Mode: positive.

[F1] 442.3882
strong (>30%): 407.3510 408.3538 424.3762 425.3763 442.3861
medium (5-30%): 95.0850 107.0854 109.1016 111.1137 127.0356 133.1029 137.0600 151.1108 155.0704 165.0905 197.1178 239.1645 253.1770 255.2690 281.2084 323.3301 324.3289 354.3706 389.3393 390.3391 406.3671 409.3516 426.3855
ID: The ion is C26H52NO4+. It comes off at 546 s.
Peak formulas, by exact mass: 95.0850 = C7H11+ | 107.0854 = C8H11+ | 109.1016 = C8H13+ | 137.0600 = C8H9O2+ | 151.1108 = C10H15O+ | 155.0704 = C8H11O3+ | 165.0905 = C10H13O2+ | 239.1645 = C14H23O3+ | 323.3301 = C22H43O+ | 354.3706 = C23H48NO+ | 389.3393 = C26H45O2+ | 406.3671 = C26H48NO2+ | 407.3510 = C26H47O3+ | 424.3762 = C26H50NO3+ | 442.3861 = C26H52NO4+ precursor

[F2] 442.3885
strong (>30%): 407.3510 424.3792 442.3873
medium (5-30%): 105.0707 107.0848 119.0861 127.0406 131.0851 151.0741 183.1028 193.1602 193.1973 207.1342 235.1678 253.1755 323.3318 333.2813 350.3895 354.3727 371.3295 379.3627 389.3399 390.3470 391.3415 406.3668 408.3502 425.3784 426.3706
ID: The ion is C26H52NO4+. It comes off at 547 s.
Peak formulas, by exact mass: 107.0848 = C8H11+ | 119.0861 = C9H11+ | 131.0851 = C10H11+ | 151.0741 = C9H11O2+ | 235.1678 = C15H23O2+ | 354.3727 = C23H48NO+ | 371.3295 = C26H43O+ | 389.3399 = C26H45O2+ | 390.3470 = C26H46O2+• | 406.3668 = C26H48NO2+ | 407.3510 = C26H47O3+ | 424.3792 = C26H50NO3+ | 442.3873 = C26H52NO4+ precursor

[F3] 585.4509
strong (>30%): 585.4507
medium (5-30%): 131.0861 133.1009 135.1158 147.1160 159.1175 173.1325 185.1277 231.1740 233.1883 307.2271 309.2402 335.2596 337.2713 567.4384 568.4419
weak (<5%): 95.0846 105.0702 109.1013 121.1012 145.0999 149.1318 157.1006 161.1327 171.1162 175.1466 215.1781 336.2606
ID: Ion formula probably C37H61O5+. It comes off at 569 s.
Peak formulas, by exact mass: 95.0846 = C7H11+ | 105.0702 = C8H9+ | 109.1013 = C8H13+ | 121.1012 = C9H13+ | 131.0861 = C10H11+ | 133.1009 = C10H13+ | 135.1158 = C10H15+ | 145.0999 = C11H13+ | 147.1160 = C11H15+ | 149.1318 = C11H17+ | 157.1006 = C12H13+ | 161.1327 = C12H17+ | 171.1162 = C13H15+ | 173.1325 = C13H17+ | 175.1466 = C13H19+ | 215.1781 = C16H23+ | 231.1740 = C16H23O+ | 233.1883 = C16H25O+ | 307.2271 = C19H31O3+ | 309.2402 = C19H33O3+ | 337.2713 = C21H37O3+ | 567.4384 = C37H59O4+ | 585.4507 = C37H61O5+ precursor

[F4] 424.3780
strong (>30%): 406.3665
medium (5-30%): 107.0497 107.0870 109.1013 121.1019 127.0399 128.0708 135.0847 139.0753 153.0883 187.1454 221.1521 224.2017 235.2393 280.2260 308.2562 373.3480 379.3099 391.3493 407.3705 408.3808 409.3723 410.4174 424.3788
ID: The ion is C26H50NO3+. It comes off at 600 s.
Peak formulas, by exact mass: 107.0497 = C7H7O+ | 109.1013 = C8H13+ | 128.0708 = C6H10NO2+ | 139.0753 = C8H11O2+ | 221.1521 = C14H21O2+ | 280.2260 = C17H30NO2+ | 308.2562 = C19H34NO2+ | 406.3665 = C26H48NO2+ | 424.3788 = C26H50NO3+ precursor

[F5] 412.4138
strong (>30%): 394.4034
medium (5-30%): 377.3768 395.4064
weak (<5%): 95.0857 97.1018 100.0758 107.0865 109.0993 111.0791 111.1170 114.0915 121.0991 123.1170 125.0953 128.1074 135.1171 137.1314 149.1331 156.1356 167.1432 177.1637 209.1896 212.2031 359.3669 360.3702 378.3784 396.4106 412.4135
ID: The ion is C26H54NO2+. It comes off at 623 s.
Peak formulas, by exact mass: 377.3768 = C26H49O+ | 394.4034 = C26H52NO+ | 412.4135 = C26H54NO2+ precursor

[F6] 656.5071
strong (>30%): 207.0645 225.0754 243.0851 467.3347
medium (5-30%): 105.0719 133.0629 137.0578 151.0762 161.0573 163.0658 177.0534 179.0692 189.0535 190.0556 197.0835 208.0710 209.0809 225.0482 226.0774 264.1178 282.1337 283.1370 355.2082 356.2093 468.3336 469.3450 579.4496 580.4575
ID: Likely formula C37H66O8 ([M+NH4]+, ion C37H70NO8+). It comes off at 657 s.
Peak formulas, by exact mass: 177.0534 = C10H9O3+ | 179.0692 = C10H11O3+ | 189.0535 = C11H9O3+ | 197.0835 = C13H11NO+• | 207.0645 = C11H11O4+ | 209.0809 = C11H13O4+ | 225.0754 = C11H13O5+ | 243.0851 = C11H15O6+ | 282.1337 = C14H20NO5+ | 283.1370 = C11H23O8+ | 467.3347 = C27H47O6+ | 579.4496 = C34H61NO6+• | 580.4575 = C34H62NO6+

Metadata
Organism: Alcyonacea (coral)
Instrument: maXis 4G
Preparation in this study: Extracts analysed on a maXis 4G Q-TOF mass spectrometer.
This injection: method: maXis 4G, LC-MS/MS; material: coral extract
Study: SIO coral
